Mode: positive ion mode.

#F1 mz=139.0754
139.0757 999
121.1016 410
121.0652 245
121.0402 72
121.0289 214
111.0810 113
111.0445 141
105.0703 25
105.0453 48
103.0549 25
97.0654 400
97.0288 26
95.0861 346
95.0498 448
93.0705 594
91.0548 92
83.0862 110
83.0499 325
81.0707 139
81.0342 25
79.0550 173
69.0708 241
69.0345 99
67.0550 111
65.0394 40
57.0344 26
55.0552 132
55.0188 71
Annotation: Likely formula C8H10O2 ([M+H]+, ion C8H11O2+). Confidence 0.96. RT 762 s.

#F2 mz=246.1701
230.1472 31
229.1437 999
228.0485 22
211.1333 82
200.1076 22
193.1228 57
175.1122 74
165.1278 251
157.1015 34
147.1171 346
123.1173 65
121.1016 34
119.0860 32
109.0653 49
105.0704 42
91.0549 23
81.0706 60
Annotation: Ion formula C12H24NO4+; adduct and structure open. Class: Fatty Acyls. Confidence 1.00. RT 763 s.

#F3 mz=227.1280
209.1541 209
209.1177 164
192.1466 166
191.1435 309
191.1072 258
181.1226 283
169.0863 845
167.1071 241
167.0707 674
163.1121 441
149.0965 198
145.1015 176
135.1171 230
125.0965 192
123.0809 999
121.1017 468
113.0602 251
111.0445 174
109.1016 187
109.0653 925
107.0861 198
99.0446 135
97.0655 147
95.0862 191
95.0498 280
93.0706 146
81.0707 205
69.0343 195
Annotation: Peaks explained: 123.0809 C8H11O+, 109.0653 C7H9O+. Ion formula C12H19O4+; adduct and structure open. Confidence 1.00. RT 760 s.

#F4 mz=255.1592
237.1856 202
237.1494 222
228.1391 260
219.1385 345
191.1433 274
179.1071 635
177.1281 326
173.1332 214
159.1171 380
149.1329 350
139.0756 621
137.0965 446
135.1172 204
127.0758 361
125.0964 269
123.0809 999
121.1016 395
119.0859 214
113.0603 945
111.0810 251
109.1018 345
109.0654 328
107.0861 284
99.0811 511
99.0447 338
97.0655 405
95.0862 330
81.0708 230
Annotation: Ion formula C14H23O4+; adduct and structure open. Confidence 1.00. RT 768 s.

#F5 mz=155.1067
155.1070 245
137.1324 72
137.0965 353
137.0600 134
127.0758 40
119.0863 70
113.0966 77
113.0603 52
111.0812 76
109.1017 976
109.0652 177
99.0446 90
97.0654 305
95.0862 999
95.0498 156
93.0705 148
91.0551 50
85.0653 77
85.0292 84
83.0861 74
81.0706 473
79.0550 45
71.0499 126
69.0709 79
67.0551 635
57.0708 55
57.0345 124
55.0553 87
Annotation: Likely formula C9H14O2 ([M+H]+, ion C9H15O2+). Confidence 0.82. RT 760 s.
Chance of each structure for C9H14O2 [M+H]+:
  5-pent-1-enyloxolan-2-one, CCCC=CC1CCC(=O)O1 0.21
  not listed 0.79

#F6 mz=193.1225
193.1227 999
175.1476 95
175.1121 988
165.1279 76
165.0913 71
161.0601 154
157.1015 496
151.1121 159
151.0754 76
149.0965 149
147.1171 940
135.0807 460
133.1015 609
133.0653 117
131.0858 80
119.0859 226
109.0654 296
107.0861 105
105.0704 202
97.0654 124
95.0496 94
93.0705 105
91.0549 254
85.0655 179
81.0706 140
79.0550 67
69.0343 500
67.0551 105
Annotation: Main product ions: 175.1121 C12H15O+, 157.1015 C12H13+, 147.1171 C11H15+, 135.0807 C9H11O+, 133.1015 C10H13+, 69.0343 C4H5O+. Ion formula C12H17O2+; adduct and structure open. Confidence 1.00. RT 765 s.

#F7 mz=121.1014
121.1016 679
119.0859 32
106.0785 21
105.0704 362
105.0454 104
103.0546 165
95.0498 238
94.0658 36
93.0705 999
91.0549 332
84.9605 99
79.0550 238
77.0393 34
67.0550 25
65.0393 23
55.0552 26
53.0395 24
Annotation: Ion formula C9H13+; adduct and structure open. Confidence 1.00. RT 761 s.
Chance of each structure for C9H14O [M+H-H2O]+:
  2-methylocta-3,5,7-trien-2-ol, C=CC=CC=CC(C)(C)O 0.13
  nona-3,5,7-trien-2-ol, CC=CC=CC=CC(C)O 0.09
  2,6-dimethylhept-5-en-3-yn-2-ol, CC(C)=CC#CC(C)(C)O 0.04
  not listed 0.74

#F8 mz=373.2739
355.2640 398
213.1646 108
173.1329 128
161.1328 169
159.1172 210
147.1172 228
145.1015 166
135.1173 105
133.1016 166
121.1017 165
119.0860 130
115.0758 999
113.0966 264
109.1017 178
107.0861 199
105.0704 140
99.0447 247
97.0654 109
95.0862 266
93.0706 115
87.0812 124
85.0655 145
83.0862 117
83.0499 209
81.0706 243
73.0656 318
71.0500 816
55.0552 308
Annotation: Ion formula C24H37O3+; adduct and structure open. Confidence 0.98. RT 757 s.

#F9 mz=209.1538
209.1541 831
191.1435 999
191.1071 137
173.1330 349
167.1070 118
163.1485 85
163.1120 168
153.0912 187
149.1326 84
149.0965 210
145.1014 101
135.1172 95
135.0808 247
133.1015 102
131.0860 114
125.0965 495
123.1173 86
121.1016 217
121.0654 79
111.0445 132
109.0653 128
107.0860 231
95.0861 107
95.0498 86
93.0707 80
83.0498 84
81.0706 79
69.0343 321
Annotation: Assigned ions: 191.1435 C13H19O+, 173.1330 C13H17+, 125.0965 C8H13O+, 69.0343 C4H5O+. Ion formula C13H21O2+; adduct and structure open. Confidence 1.00. RT 765 s.

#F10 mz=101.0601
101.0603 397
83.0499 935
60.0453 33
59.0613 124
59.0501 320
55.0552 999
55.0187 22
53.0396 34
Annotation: Ion formula C5H9O2+; adduct and structure open. Class: Lactones. Confidence 1.00. RT 762 s.

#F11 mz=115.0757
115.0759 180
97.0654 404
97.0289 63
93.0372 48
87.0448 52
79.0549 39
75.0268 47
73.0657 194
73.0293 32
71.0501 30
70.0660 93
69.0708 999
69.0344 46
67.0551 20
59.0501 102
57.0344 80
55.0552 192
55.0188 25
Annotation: Level 3: related to the [M+H]+ ion of Mevalolactone, CC1(O)CCOC(=O)C1, with -O (-15.9949 Da). Likely C6H10O2, observed as [M+H]+. Suggests one oxygen fewer (a deoxy form). The scaffold is a hypothesis. RT 769 s.

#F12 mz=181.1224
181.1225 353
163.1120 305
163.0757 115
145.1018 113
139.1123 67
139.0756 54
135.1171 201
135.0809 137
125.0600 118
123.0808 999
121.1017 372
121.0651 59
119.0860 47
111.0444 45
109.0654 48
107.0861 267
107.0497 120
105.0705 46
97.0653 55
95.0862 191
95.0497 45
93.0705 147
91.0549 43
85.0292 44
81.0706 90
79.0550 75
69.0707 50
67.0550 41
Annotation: Fragments: 163.1120 C11H15O+, 123.0808 C8H11O+, 121.1017 C9H13+. Ion formula C11H17O2+; adduct and structure open. Confidence 1.00. RT 760 s.

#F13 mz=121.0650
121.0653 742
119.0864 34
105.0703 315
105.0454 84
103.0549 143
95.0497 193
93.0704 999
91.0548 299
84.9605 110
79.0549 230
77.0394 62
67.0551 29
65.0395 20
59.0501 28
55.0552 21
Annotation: Fragment formulas: 95.0497 C6H7O+, 93.0704 C7H9+, 91.0548 C7H7+, 79.0549 C6H7+. Ion formula C8H9O+; adduct and structure open. Confidence 1.00. RT 762 s.

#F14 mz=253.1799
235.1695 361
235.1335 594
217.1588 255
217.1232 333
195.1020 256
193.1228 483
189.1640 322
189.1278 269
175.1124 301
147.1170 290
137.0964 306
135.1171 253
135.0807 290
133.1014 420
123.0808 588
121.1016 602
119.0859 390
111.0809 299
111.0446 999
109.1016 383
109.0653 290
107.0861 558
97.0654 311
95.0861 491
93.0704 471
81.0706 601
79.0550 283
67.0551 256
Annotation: Main product ions: 123.0808 C8H11O+, 121.1016 C9H13+, 111.0446 C6H7O2+, 107.0861 C8H11+, 95.0861 C7H11+, 81.0706 C6H9+. Likely formula C15H24O3 ([M+H]+, ion C15H25O3+). Confidence 0.72. RT 766 s.
Chance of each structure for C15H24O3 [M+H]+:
  1-oxacyclohexadec-13-ene-2,16-dione, O=C1CC=CCCCCCCCCCCC(=O)O1 0.04
  9-(3,5-dimethylfuran-2-yl)-nonanoic acid, Cc1cc(C)c(CCCCCCCCC(=O)O)o1 0.04
  not listed 0.92

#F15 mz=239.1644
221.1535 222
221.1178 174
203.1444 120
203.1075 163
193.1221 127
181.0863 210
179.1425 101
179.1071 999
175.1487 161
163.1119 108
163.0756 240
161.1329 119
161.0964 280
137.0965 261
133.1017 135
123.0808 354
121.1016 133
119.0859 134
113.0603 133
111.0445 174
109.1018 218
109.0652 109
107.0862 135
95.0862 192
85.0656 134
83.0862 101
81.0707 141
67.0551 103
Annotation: Likely formula C14H22O3 ([M+H]+, ion C14H23O3+). Confidence 0.78. RT 760 s.

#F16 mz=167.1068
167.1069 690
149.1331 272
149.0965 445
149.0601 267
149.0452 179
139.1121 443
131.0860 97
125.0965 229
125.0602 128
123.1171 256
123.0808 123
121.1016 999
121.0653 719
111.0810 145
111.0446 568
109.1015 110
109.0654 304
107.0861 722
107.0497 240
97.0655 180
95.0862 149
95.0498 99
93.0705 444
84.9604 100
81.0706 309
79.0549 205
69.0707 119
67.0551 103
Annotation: Peaks explained: 121.1016 C9H13+, 121.0653 C8H9O+, 111.0446 C6H7O2+, 107.0861 C8H11+. Ion formula C10H15O2+; adduct and structure open. Confidence 1.00. RT 765 s.

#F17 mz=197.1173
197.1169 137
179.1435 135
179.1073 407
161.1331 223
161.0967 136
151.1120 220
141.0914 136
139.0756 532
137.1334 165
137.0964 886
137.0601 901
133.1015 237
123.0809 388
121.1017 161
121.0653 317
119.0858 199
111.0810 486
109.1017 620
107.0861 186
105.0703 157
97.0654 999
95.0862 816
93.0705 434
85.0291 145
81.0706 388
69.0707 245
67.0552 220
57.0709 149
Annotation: Ion formula C11H17O3+; adduct and structure open. Confidence 1.00. RT 758 s.

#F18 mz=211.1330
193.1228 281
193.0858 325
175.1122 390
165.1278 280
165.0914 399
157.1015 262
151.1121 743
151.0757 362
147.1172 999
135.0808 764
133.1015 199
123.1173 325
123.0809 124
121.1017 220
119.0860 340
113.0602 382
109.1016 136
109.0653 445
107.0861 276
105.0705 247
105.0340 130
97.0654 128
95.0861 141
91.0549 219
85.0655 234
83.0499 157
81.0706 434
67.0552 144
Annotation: Likely formula C12H18O3 ([M+H]+, ion C12H19O3+). Confidence 0.77. RT 765 s.

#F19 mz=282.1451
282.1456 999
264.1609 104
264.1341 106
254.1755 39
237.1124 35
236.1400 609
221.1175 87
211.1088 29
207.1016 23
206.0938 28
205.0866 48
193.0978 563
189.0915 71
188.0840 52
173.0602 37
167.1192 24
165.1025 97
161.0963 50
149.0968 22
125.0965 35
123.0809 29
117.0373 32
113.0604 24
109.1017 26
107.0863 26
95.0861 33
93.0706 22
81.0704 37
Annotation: Likely formula C13H19N3O4 ([M+H]+, ion C13H20N3O4+). Confidence 0.80. RT 764 s.

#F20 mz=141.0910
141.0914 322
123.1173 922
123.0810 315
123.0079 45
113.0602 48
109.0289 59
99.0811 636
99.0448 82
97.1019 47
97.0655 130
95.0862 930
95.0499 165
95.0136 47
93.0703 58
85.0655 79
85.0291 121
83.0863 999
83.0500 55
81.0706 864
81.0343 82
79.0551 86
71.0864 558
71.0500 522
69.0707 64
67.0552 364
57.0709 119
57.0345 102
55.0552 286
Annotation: Ion formula C8H13O2+; adduct and structure open. Confidence 1.00. RT 768 s.

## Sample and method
Species: Mus musculus
Acquired on: Q-Exactive
Study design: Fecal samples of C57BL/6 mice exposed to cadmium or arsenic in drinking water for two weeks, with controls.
Sample: method: nanoLC Q-Exactive positive DDA; medium: drinking water; strain: C57BL/6; material: feces; time: 2 weeks exposure
Title: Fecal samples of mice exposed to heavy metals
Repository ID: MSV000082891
